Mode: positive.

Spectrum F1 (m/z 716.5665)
252.268 (20) C17H34N+ / 253.271 (5) / 264.269 (100) C18H34N+ / 265.272 (18) / 272.257 (4) / 282.279 (15) C18H36NO+ /
306.279 (14) / 307.283 (4) / 313.274 (5) / 506.493 (9) C33H64NO2+ / 518.494 (28) / 519.498 (13) /
520.508 (6) C34H66NO2+ / 536.505 (17) C34H66NO3+ / 537.506 (6) / 575.503 (6) / 698.559 (8) / 699.564 (4)
C40H77NO9, [M+H]+: HexCer 34:1;O3 or an isomer (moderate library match). Sum composition; the individual chains are not resolved. It comes off at 616 s.

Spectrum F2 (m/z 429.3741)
136.087 (5) / 137.094 (4) / 149.097 (12) C10H13O+ / 151.078 (5) / 163.110 (13) / 164.083 (17) C10H12O2+• /
165.090 (100) C10H13O2+ / 166.094 (15) / 175.111 (7) C12H15O+ / 177.090 (18) C11H13O2+ / 177.129 (6) / 191.107 (16) C12H15O2+ /
201.127 (3) / 205.122 (15) C13H17O2+ / 219.137 (6) C14H19O2+ / 233.158 (5) / 289.209 (4) / 373.307 (4)
Ion formula C29H49O2+; adduct and structure open. It comes off at 594 s.
Chance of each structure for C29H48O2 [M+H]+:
  Cc1c(C)c2c(c(C)c1O)CCC(C)(C=CCC(C)CCCC(C)CCCC(C)C)O2, p=0.26
  not listed, p=0.74

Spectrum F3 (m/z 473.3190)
109.102 (3) / 184.075 (2) / 249.068 (21) C13H14O3P+ / 250.075 (3) / 305.130 (51) C17H22O3P+ / 306.132 (12) /
361.142 (5) / 361.193 (100) C21H30O3P+ / 362.199 (22) / 363.209 (3) / 417.255 (24) C25H38O3P+ (C4H8 lost) / 418.258 (5)
C29H46O3P+; most likely C29H45O3P as [M+H]+. No structure assigned. Likely class: Benzene and substituted derivatives. It comes off at 587 s.
Chance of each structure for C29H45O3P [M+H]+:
  CC(C)(C)c1ccc(OP(C)(=O)Oc2ccc(C(C)(C)C)cc2C(C)(C)C)c(C(C)(C)C)c1, p=0.25
  bis(2,4-ditert-butylphenyl) methyl phosphite, COP(Oc1ccc(C(C)(C)C)cc1C(C)(C)C)Oc1ccc(C(C)(C)C)cc1C(C)(C)C, p=0.14
  Cc1cc(C(C)(C)C)c(OP(O)Oc2ccc(C(C)(C)C)cc2C(C)(C)C)c(C(C)(C)C)c1, p=0.11
  not listed, p=0.50

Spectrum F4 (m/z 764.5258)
117.091 (9) C6H13O2+ / 184.074 (13) C5H15NO4P+ / 380.244 (8) C21H34NO5+ / 409.268 (10) / 438.288 (13) C25H43O4P+• / 438.788 (6) /
447.295 (10) / 467.312 (10) C23H48O7P+ / 467.811 (8) / 496.328 (13) / 505.336 (8) / 525.356 (10) /
554.370 (8) / 563.375 (7) / 621.422 (8) / 679.458 (10) C38H66NO7P+• / 737.506 (7) / 764.525 (100) precursor
Formula only (level 4): ion C43H75NO8P+; adduct uncertain. It comes off at 612 s.

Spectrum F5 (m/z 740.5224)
109.102 (5) C8H13+ / 263.234 (11) / 306.278 (61) C20H36NO+ / 307.282 (16) / 308.295 (69) C20H38NO+ / 309.299 (13) /
313.275 (12) C19H37O3+ / 337.275 (13) / 339.291 (7) / 415.221 (4) / 433.233 (58) C21H38O7P+ / 434.234 (12) /
435.238 (4) / 457.236 (5) C23H38O7P+ / 599.502 (100) C39H67O4+ / 600.508 (44) / 601.517 (12) C39H69O4+ / 738.503 (13)
[M+H]+ of PE 36:4, C41H74NO8P (rule-based lipid annotation). Only the total of carbons and double bonds is known. It comes off at 661 s.

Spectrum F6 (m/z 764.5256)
117.090 (9) / 175.133 (9) C9H19O3+ / 184.073 (9) C5H15NO4P+ / 380.243 (7) C21H34NO5+ / 389.252 (6) / 409.265 (11) /
438.290 (11) C25H43O4P+• / 438.791 (7) / 447.294 (7) / 467.309 (10) / 496.329 (10) C28H49O5P+• / 496.833 (6) /
505.338 (7) / 525.350 (9) / 563.377 (6) / 679.461 (9) / 737.504 (9) / 764.525 (100) precursor
Precursor ion composition C43H75NO8P+; no structure assigned. It comes off at 618 s.

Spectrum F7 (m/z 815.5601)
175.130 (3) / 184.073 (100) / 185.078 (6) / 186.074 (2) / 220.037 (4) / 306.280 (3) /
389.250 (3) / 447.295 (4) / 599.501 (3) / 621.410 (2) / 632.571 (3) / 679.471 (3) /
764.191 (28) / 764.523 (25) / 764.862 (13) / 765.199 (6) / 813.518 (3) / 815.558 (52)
No confident match or formula. It comes off at 621 s.

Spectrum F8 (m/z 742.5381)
95.084 (2) / 164.009 (3) / 184.073 (7) C5H15NO4P+ / 263.238 (5) / 265.251 (4) / 306.279 (100) C20H36NO+ /
307.283 (21) / 308.291 (5) / 337.275 (7) C21H37O3+ / 576.510 (3) / 598.487 (3) / 599.499 (9) /
600.505 (4) / 601.519 (70) C39H69O4+ / 602.521 (31) / 603.524 (6) / 696.462 (3) / 739.509 (4)
Ion formula C41H77NO8P+; adduct and structure open. Likely class: Glycerophospholipids. It comes off at 567 s.

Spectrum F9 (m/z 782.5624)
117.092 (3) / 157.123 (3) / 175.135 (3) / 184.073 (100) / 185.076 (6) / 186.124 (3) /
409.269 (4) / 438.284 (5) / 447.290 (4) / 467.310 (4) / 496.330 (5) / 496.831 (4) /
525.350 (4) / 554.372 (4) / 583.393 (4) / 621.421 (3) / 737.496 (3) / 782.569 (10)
Not annotated. It comes off at 639 s.

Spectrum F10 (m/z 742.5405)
87.045 (4) C4H7O2+ / 99.080 (4) C6H11O+ / 108.086 (5) / 115.075 (5) C6H11O2+ / 117.091 (15) C6H13O2+ / 157.121 (6) C9H17O2+ /
175.132 (16) C9H19O3+ / 184.073 (100) C5H15NO4P+ / 185.074 (6) / 233.175 (7) C12H25O4+ / 306.278 (48) C20H36NO+ / 307.284 (13) /
337.275 (5) / 599.504 (9) C39H67O4+ / 600.505 (3) / 601.519 (56) C39H69O4+ / 602.523 (23) / 603.528 (5)
Ion formula C41H77NO8P+; adduct and structure open. Likely class: Glycerophospholipids. It comes off at 604 s.

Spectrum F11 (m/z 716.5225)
120.966 (5) / 123.119 (6) / 184.075 (6) C12H10NO+ / 263.238 (7) / 282.281 (6) / 306.280 (38) C20H36NO+ /
307.280 (8) / 313.274 (22) C19H37O3+ / 314.280 (6) / 337.276 (6) / 536.502 (5) C34H66NO3+ / 575.505 (100) C37H67O4+ /
576.508 (44) / 577.509 (10) / 599.503 (34) / 600.509 (15) C35H71NO4P+ / 621.489 (17) C37H68NO4P+• / 622.485 (5)
Ion formula C39H75NO8P+; adduct and structure open. Likely class: Glycerophospholipids. It comes off at 604 s.

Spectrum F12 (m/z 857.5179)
184.074 (7) / 263.236 (2) / 283.019 (100) C6H13NaO9P+ / 284.023 (7) / 575.502 (18) / 576.508 (14) /
577.510 (4) / 597.485 (5) / 601.518 (9) / 602.522 (4) / 857.515 (29) precursor
C43H79NaO13P+; most likely C43H79O13P as [M+Na]+. No structure assigned. Likely class: Glycerophospholipids. It comes off at 597 s.

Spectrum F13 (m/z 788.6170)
125.001 (2) / 184.073 (100) C5H15NO4P+ / 185.076 (22) / 186.078 (10) / 784.574 (2) / 785.578 (6) /
786.584 (2) / 788.616 (5) precursor
Lipid: PC 36:1 (C44H86NO8P, [M+H]+). It comes off at 580 s.

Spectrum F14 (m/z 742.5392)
95.088 (3) / 117.090 (3) / 164.008 (3) / 175.135 (3) / 184.073 (6) C5H15NO4P+ / 263.237 (4) C18H31O+ /
265.253 (5) C18H33O+ / 306.279 (98) C20H36NO+ / 307.283 (24) / 308.293 (5) / 337.275 (8) C21H37O3+ / 598.492 (3) /
599.503 (7) C39H67O4+ / 600.503 (3) / 601.520 (100) C39H69O4+ / 602.523 (43) / 603.529 (12) / 739.514 (3)
Ion formula C41H77NO8P+; adduct and structure open. It comes off at 568 s.

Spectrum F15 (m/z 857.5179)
184.073 (11) C9H12O4+• / 283.018 (100) C6H13NaO9P+ / 284.021 (7) / 285.026 (2) / 575.506 (18) / 576.511 (9) /
577.509 (6) / 597.484 (5) / 598.490 (3) / 599.503 (3) / 857.514 (29) precursor
C43H79NaO13P+; most likely C43H79O13P as [M+Na]+. No structure assigned. Likely class: Glycerophospholipids. It comes off at 574 s.

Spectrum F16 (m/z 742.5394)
135.117 (2) / 184.073 (4) / 263.237 (4) / 265.253 (5) C18H33O+ / 306.280 (55) C20H36NO+ / 307.283 (13) /
308.292 (4) / 337.276 (6) / 339.289 (4) C21H39O3+ / 599.503 (6) C39H67O4+ / 600.502 (2) / 601.520 (100) C39H69O4+ /
602.523 (42) / 603.529 (10)
[M+H]+ of PE 36:3, C41H76NO8P (rule-based lipid annotation). It comes off at 569 s.

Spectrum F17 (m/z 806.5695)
146.981 (8) / 184.073 (100) C5H15NO4P+ / 185.076 (7) / 599.507 (4) / 600.503 (2) / 621.485 (10) /
622.491 (3) / 745.481 (7) / 746.480 (3) / 804.552 (14) / 806.568 (12) precursor
C46H81NO8P+; most likely C46H80NO8P as [M+H]+. No structure assigned. Likely class: Glycerophospholipids. It comes off at 592 s.

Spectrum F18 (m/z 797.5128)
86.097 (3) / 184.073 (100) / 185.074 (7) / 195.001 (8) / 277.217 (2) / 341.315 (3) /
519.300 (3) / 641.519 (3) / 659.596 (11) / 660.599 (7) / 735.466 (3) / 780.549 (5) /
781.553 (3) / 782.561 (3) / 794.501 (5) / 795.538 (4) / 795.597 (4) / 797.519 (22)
No confident match or formula. It comes off at 611 s.

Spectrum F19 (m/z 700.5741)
252.267 (9) C17H34N+ / 263.235 (3) / 264.269 (100) C18H34N+ / 265.272 (21) / 282.280 (15) / 283.283 (3) /
306.282 (3) / 337.273 (3) / 490.496 (3) / 502.499 (7) C34H64NO+ / 503.504 (4) / 504.514 (3) /
520.509 (21) C34H66NO2+ / 521.512 (10) / 599.504 (14) C39H67O4+ / 600.505 (10) / 682.562 (10) C40H76NO7+ (H2O lost) / 683.565 (5)
Lipid: HexCer 18:1;O2/16:0 (C40H77NO8, [M+H]+). It comes off at 626 s.

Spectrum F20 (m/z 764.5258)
117.091 (9) C6H13O2+ / 184.072 (12) C5H15NO4P+ / 233.175 (6) C12H25O4+ / 351.224 (6) / 380.246 (7) C22H37O3P+• / 409.268 (10) /
438.288 (12) C25H43O4P+• / 447.292 (8) / 467.308 (15) / 467.812 (6) / 496.329 (14) / 496.831 (6) /
505.339 (6) / 525.348 (8) / 563.377 (9) / 679.463 (9) / 737.497 (9) C41H72NO8P+• / 764.524 (100) precursor
The ion is best explained as C43H75NO8P+. It comes off at 615 s.

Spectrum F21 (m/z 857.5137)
184.073 (14) C9H12O4+• / 262.049 (3) / 283.019 (100) C6H13NaO9P+ / 284.024 (8) / 285.024 (3) / 575.508 (16) /
576.511 (10) C37H68O4+• / 577.508 (5) / 597.483 (6) / 598.494 (3) / 599.508 (2) / 857.518 (29) precursor
C43H79NaO13P+; most likely C43H79O13P as [M+Na]+. No structure assigned. Likely class: Glycerophospholipids. It comes off at 573 s.

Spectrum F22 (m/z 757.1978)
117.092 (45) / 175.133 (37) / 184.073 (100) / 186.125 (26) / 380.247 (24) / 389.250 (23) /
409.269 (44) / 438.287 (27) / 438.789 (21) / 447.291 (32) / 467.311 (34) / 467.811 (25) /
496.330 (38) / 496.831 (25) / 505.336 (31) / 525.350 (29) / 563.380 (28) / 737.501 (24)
Not annotated. It comes off at 629 s.

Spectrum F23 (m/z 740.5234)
81.068 (2) / 95.085 (2) / 184.073 (23) C5H15NO4P+ / 263.238 (4) / 304.260 (5) / 306.279 (100) C20H36NO+ /
307.284 (26) / 308.284 (5) / 337.275 (46) / 338.278 (10) / 599.504 (39) C39H67O4+ / 600.509 (15) /
601.513 (3)
Ion formula C41H75NO8P+; adduct and structure open. Likely class: Glycerophospholipids. It comes off at 505 s.

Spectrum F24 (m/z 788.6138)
124.999 (3) / 184.073 (100) C5H15NO4P+ / 185.076 (22) / 186.078 (13) / 784.580 (3) / 785.579 (7) /
786.589 (2) / 788.615 (3) precursor
phosphatidylcholine; PC 36:1; C44H86NO8P; [M+H]+. Sum composition; the individual chains are not resolved. It comes off at 573 s.

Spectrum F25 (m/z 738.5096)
87.045 (6) / 99.080 (5) C6H11O+ / 108.087 (6) / 115.074 (7) / 117.091 (19) C6H13O2+ / 157.123 (7) C9H17O2+ /
175.133 (12) C9H19O3+ / 184.075 (26) C12H10NO+ / 233.177 (5) / 263.237 (7) C18H31O+ / 306.278 (58) C20H36NO+ / 307.281 (17) /
337.279 (7) / 597.489 (100) C39H65O4+ / 598.490 (42) / 599.502 (15) C39H67O4+ / 601.521 (45) / 602.525 (9)
Ion formula C41H73NO8P+; adduct and structure open. Likely class: Glycerophospholipids. It comes off at 607 s.

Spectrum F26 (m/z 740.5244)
109.100 (2) / 117.092 (2) / 123.118 (3) / 184.073 (27) C5H15NO4P+ / 263.235 (6) / 304.259 (6) /
306.278 (100) C20H36NO+ / 307.283 (20) / 308.285 (3) / 337.273 (41) C21H37O3+ / 338.279 (12) / 599.502 (42) C39H67O4+ /
600.508 (22) C39H68O4+• / 601.514 (4)
Ion formula C41H75NO8P+; adduct and structure open. Likely class: Glycerophospholipids. It comes off at 504 s.

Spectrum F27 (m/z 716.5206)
95.086 (6) C7H11+ / 120.965 (4) / 184.071 (6) / 239.240 (5) / 262.253 (6) C18H32N+ / 263.237 (10) C18H31O+ /
264.268 (12) C18H34N+ / 282.279 (8) C18H36NO+ / 306.279 (29) C20H36NO+ / 307.283 (7) / 313.273 (16) C19H37O3+ / 337.270 (7) /
575.504 (100) C37H67O4+ / 576.508 (44) / 577.509 (8) / 599.504 (32) / 600.506 (11) / 621.486 (17) C34H70O7P+ (C5H5NO lost)
Ion formula C39H75NO8P+; adduct and structure open. Likely class: Glycerophospholipids. It comes off at 603 s.

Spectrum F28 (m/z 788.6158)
124.999 (3) / 184.073 (100) C5H15NO4P+ / 185.077 (21) / 186.077 (12) / 784.576 (3) / 785.579 (8) /
788.614 (4) precursor
Fragments are those of a phosphatidylcholine. Mass fits PC 36:1, C44H86NO8P, as [M+H]+. Only the total of carbons and double bonds is known. It comes off at 575 s.

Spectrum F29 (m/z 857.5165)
184.072 (6) / 265.010 (2) / 283.019 (100) C6H13NaO9P+ / 284.023 (7) / 575.505 (19) C37H67O4+ / 576.508 (11) /
577.510 (4) / 597.488 (6) C39H65O4+ / 598.483 (2) / 601.516 (5) / 857.514 (25) precursor
C43H79NaO13P+; most likely C43H79O13P as [M+Na]+. No structure assigned. Likely class: Glycerophospholipids. It comes off at 590 s.

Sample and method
Source given for the study: food metagenome
Instrument: maXis
Preparation in this study: Ethanol extraction of food samples; C18 reversed-phase UHPLC on a Bruker maXis Impact, positive-mode LC-MS/MS.
Food group: Other_meats_based_zoo
Extract: ethanol
Material: chicken 16lbs healthy adult original zoo #50
Method: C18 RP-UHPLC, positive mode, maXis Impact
Project: GFOP - Food - Plate15 grain
MassIVE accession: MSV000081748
